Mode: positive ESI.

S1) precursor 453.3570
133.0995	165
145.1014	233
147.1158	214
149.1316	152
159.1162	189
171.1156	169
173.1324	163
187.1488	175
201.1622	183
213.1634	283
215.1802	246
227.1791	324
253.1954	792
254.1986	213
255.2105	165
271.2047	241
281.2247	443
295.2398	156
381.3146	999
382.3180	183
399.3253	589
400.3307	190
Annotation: C27H48O5, [M+H]+, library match (level 2). SMILES CC(CO)C(O)CCC(C)C1CCC2C3C(O)CC4CC(O)CCC4(C)C3CC(O)C12C. RT = 5.0 min.
Peak formulas, by exact mass: 145.1014 C11H13+; 147.1158 C11H15+; 149.1316 C11H17+; 159.1162 C12H15+; 171.1156 C13H15+; 173.1324 C13H17+; 187.1488 C14H19+; 213.1634 C16H21+; 227.1791 C17H23+; 381.3146 C27H41O+; 399.3253 C27H43O2+

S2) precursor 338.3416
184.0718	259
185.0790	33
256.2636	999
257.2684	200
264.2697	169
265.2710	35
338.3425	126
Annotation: The ion is C22H44NO+. RT = 8.1 min.
Peak formulas, by exact mass: 256.2636 C16H34NO+; 338.3425 C22H44NO+ precursor

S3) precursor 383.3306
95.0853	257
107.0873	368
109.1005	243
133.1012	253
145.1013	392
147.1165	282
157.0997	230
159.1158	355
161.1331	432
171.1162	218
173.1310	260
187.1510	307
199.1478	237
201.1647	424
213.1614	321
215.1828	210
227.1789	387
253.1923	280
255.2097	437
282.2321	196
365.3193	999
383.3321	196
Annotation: The ion is C27H43O+. Class: Steroids and steroid derivatives. May be an in-source fragment. RT = 5.3 min.
Peak formulas, by exact mass: 95.0853 C7H11+; 109.1005 C8H13+; 133.1012 C10H13+; 145.1013 C11H13+; 147.1165 C11H15+; 159.1158 C12H15+; 161.1331 C12H17+; 171.1162 C13H15+; 199.1478 C15H19+; 227.1789 C17H23+; 255.2097 C19H27+; 365.3193 C27H41+; 383.3321 C27H43O+ precursor

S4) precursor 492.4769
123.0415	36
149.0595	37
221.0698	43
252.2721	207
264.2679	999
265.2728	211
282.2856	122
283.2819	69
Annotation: ceramide; Cer 18:1;O2/14:0; C32H63NO3; [M+H-H2O]+. Double-bond positions are not determined. RT = 8.9 min.
Peak formulas, by exact mass: 264.2679 C18H34N+

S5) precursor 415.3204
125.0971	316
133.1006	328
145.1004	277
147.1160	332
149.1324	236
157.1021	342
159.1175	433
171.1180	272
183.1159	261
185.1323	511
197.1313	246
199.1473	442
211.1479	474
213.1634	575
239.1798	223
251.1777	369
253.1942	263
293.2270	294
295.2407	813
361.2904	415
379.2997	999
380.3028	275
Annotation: The ion is C27H43O3+. Class: Steroids and steroid derivatives. RT = 5.9 min.
Peak formulas, by exact mass: 133.1006 C10H13+; 145.1004 C11H13+; 147.1160 C11H15+; 149.1324 C11H17+; 159.1175 C12H15+; 183.1159 C14H15+; 185.1323 C14H17+; 197.1313 C15H17+; 199.1473 C15H19+; 211.1479 C16H19+; 213.1634 C16H21+; 239.1798 C18H23+; 253.1942 C19H25+; 295.2407 C22H31+; 379.2997 C27H39O+

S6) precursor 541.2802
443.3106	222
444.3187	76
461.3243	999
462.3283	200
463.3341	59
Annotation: C26H46O8S, [M+Na]+: CC(CCC(CCO)OS(=O)(=O)O)C1CCC2C3C(O)CC4CC(O)CCC4(C)C3CC(O)C12C or an isomer (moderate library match). Compound class: Lipids and lipid-like molecules > Steroids and steroid derivatives. RT = 4.5 min.
Peak formulas, by exact mass: 443.3106 C26H44NaO4+; 461.3243 C26H46NaO5+

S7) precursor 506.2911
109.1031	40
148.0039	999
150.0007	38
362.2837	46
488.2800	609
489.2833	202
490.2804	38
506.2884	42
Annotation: Ion C26H45NNaO5S+, likely [M+Na]+ of C26H45NO5S; structure open. Class: Steroids and steroid derivatives. RT = 5.2 min.
Peak formulas, by exact mass: 148.0039 C2H7NNaO3S+; 362.2837 C21H41NNaS+; 488.2800 C26H43NNaO4S+; 506.2884 C26H45NNaO5S+ precursor
Candidates for C26H45NO5S [M+Na]+, with the chance of each: 0.08 CC(CCC(=O)NCCS(=O)(=O)O)C1CCC2C3C(O)CC4CCCCC4(C)C3CCC12C; 0.04 CC(CCC(=O)NCCS(=O)(=O)O)C1CCC2C3CCC4CC(O)CCC4(C)C3CC(C)C12; 0.88 other

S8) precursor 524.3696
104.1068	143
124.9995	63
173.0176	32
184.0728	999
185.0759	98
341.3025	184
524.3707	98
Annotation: Lipid: LPC 18:0 (C26H54NO7P, [M+H]+). RT = 6.4 min.
Peak formulas, by exact mass: 104.1068 C5H14NO+; 124.9995 C2H6O4P+; 184.0728 C5H15NO4P+; 524.3707 C26H55NO7P+ precursor

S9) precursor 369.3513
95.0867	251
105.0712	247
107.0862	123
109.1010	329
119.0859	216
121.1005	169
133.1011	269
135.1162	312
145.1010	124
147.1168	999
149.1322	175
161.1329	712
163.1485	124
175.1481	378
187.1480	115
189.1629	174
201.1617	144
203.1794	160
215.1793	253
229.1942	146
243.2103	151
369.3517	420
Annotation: The ion is C27H45+. Class: Steroids and steroid derivatives. RT = 9.2 min.
Peak formulas, by exact mass: 107.0862 C8H11+; 109.1010 C8H13+; 119.0859 C9H11+; 121.1005 C9H13+; 133.1011 C10H13+; 135.1162 C10H15+; 145.1010 C11H13+; 147.1168 C11H15+; 149.1322 C11H17+; 161.1329 C12H17+; 163.1485 C12H19+; 175.1481 C13H19+; 187.1480 C14H19+; 189.1629 C14H21+; 203.1794 C15H23+; 215.1793 C16H23+; 229.1942 C17H25+; 243.2103 C18H27+; 369.3517 C27H45+ precursor

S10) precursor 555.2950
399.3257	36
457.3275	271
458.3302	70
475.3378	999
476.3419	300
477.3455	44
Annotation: Ion C27H48NaO8S+, likely [M+Na]+ of C27H48O8S; structure open. Class: Steroids and steroid derivatives. RT = 4.6 min.
Peak formulas, by exact mass: 457.3275 C27H46NaO4+; 475.3378 C27H48NaO5+

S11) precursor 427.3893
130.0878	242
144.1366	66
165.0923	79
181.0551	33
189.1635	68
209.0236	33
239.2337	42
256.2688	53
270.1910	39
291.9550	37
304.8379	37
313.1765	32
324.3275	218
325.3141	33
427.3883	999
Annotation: No confident match or formula. RT = 5.7 min

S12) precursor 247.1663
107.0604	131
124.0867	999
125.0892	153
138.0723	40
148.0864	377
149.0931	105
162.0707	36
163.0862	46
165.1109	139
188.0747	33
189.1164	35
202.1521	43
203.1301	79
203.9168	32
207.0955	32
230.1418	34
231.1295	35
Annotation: The ion is C12H19N6+. Another ion of the same compound would help confirm this. RT = 12.2 min.
Peak formulas, by exact mass: 107.0604 C6H7N2+; 124.0867 C6H10N3+; 148.0864 C8H10N3+

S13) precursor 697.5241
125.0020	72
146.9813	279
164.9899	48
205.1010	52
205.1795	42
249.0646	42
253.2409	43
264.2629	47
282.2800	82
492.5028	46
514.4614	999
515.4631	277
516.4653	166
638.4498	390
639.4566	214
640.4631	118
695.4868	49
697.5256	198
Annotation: Lipid SM 32:1;O2 (C37H75N2O6P, [M+Na]+); chains and positions are not fixed. RT = 7.9 min.
Peak formulas, by exact mass: 146.9813 C2H5NaO4P+; 205.1010 C16H13+; 205.1795 C11H25O3+; 282.2800 C18H36NO+; 514.4614 C34H60NO2+; 638.4498 C34H66NNaO6P+; 697.5256 C37H75N2NaO6P+ precursor

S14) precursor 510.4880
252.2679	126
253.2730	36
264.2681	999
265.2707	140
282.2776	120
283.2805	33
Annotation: [M+H]+ of Cer 18:1;O2/14:0, C32H63NO3 (rule-based lipid annotation). RT = 8.9 min.
Peak formulas, by exact mass: 252.2679 C17H34N+; 264.2681 C18H34N+; 282.2776 C18H36NO+

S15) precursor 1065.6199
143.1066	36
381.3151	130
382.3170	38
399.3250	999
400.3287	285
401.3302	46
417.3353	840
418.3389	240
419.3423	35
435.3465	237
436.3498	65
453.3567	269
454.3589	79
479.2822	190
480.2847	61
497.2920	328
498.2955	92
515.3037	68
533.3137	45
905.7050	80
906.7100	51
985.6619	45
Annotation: The ion is C54H97O16S2+. Class: Steroids and steroid derivatives. RT = 4.6 min.
Peak formulas, by exact mass: 381.3151 C27H41O+; 399.3250 C27H43O2+; 417.3353 C27H45O3+; 435.3465 C27H47O4+; 985.6619 C54H97O13S+
Candidates for C27H48O8S [2M+H]+, with the chance of each: 0.24 5b-Cyprinol sulfate, CC(CCCC(CO)COS(=O)(=O)O)C1CCC2C3C(O)CC4CC(O)CCC4(C)C3CC(O)C12C; 0.07 CC(CCCC(CO)COS(=O)(=O)O)C1CCC2C3C(O)CC4CC(O)CCC4(C)C3C(O)CC12C; 0.03 CC(CCCC(C)(O)COS(=O)(=O)O)C1CCC2C3C(O)CC4CC(O)CCC4(C)C3CC(O)C12C; 0.66 other

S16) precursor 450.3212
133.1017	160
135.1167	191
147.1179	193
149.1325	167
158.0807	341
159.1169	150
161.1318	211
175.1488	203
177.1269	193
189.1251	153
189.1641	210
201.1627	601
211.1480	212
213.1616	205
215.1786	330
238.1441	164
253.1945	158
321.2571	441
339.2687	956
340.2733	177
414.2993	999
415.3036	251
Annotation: [M+H]+ of C26H43NO5. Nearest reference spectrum Glycoursodeoxycholic acid, CC(CCC(=O)NCC(=O)O)C1CCC2C3C(O)CC4CC(O)CCC4(C)C3CCC12C; the fit is partial, so an isomer is as likely. Alternative with the same formula: glycodeoxycholic acid (CC(CCC(=O)NCC(=O)O)C1CCC2C3CCC4CC(O)CCC4(C)C3CC(O)C12C). (Lipids and lipid-like molecules / Steroids and steroid derivatives). RT = 5.0 min.
Peak formulas, by exact mass: 133.1017 C10H13+; 135.1167 C10H15+; 149.1325 C11H17+; 158.0807 C7H12NO3+; 159.1169 C12H15+; 161.1318 C12H17+; 175.1488 C13H19+; 177.1269 C12H17O+; 189.1641 C14H21+; 201.1627 C15H21+; 211.1480 C16H19+; 215.1786 C16H23+; 238.1441 C13H20NO3+; 321.2571 C24H33+; 339.2687 C24H35O+; 414.2993 C26H40NO3+

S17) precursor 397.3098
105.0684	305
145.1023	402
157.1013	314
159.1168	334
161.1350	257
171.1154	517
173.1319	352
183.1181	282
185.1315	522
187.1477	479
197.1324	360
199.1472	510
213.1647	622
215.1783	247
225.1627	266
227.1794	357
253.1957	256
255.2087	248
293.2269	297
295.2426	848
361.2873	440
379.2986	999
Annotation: The ion is C27H41O2+. Class: Steroids and steroid derivatives. RT = 5.9 min.
Peak formulas, by exact mass: 157.1013 C12H13+; 159.1168 C12H15+; 173.1319 C13H17+; 185.1315 C14H17+; 187.1477 C14H19+; 197.1324 C15H17+; 199.1472 C15H19+; 215.1783 C16H23+; 225.1627 C17H21+; 227.1794 C17H23+; 253.1957 C19H25+; 293.2269 C22H29+; 295.2426 C22H31+; 361.2873 C27H37+; 379.2986 C27H39O+

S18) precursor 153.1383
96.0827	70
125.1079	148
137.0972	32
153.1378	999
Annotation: The ion is C9H17N2+. Class: Azepanes. RT = 11.7 min.
Peak formulas, by exact mass: 125.1079 C7H13N2+; 153.1378 C9H17N2+ precursor

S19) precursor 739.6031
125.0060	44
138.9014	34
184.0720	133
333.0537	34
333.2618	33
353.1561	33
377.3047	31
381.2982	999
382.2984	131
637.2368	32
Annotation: The ion is C42H84NaO8+. RT = 7.6 min.
Peak formulas, by exact mass: 184.0720 C9H12O4+•

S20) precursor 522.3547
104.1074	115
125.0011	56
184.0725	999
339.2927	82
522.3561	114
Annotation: [M+H]+ of LPC 18:1, C26H52NO7P (rule-based lipid annotation). Double-bond position and branching are not determined. RT = 6.0 min.
Peak formulas, by exact mass: 104.1074 C5H14NO+; 184.0725 C5H15NO4P+; 522.3561 C26H53NO7P+ precursor

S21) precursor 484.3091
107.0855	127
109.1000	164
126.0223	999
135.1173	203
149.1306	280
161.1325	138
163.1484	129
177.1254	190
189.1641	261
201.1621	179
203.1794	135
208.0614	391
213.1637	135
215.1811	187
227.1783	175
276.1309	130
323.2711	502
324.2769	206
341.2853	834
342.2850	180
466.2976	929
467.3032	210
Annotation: [M+H]+, C26H45NO5S, CC(CCC(=O)NCCS(=O)(=O)O)C1CCC2C3CCC4CC(O)CCC4(C)C3CCC12C, Taurolithocholic acid [level 2] Alternative with the same formula: CC(CCC(=O)NCCS(=O)(=O)O)C1CCC2C3CCC4CCCCC4(C)C3CC(O)C12C. (Lipids and lipid-like molecules / Steroids and steroid derivatives). RT = 5.2 min.
Peak formulas, by exact mass: 107.0855 C8H11+; 126.0223 C2H8NO3S+; 135.1173 C10H15+; 161.1325 C12H17+; 163.1484 C12H19+; 189.1641 C14H21+; 203.1794 C15H23+; 213.1637 C16H21+; 227.1783 C17H23+; 341.2853 C21H41OS+; 466.2976 C26H44NO4S+

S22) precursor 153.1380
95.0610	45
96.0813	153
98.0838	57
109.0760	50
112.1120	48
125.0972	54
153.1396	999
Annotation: The ion is C9H17N2+. RT = 11.2 min.
Peak formulas, by exact mass: 95.0610 C5H7N2+; 96.0813 C6H10N+; 109.0760 C6H9N2+; 112.1120 C7H14N+; 153.1396 C9H17N2+ precursor

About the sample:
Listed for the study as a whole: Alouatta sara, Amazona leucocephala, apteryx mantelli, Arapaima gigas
Instrument: maXis
Method: Kinetex Polar C18, qTOF maXis, positive mode
Extract: methanol, 6x diluted
Study: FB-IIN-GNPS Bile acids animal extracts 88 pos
Tags: bile acids, animal extract
Accession: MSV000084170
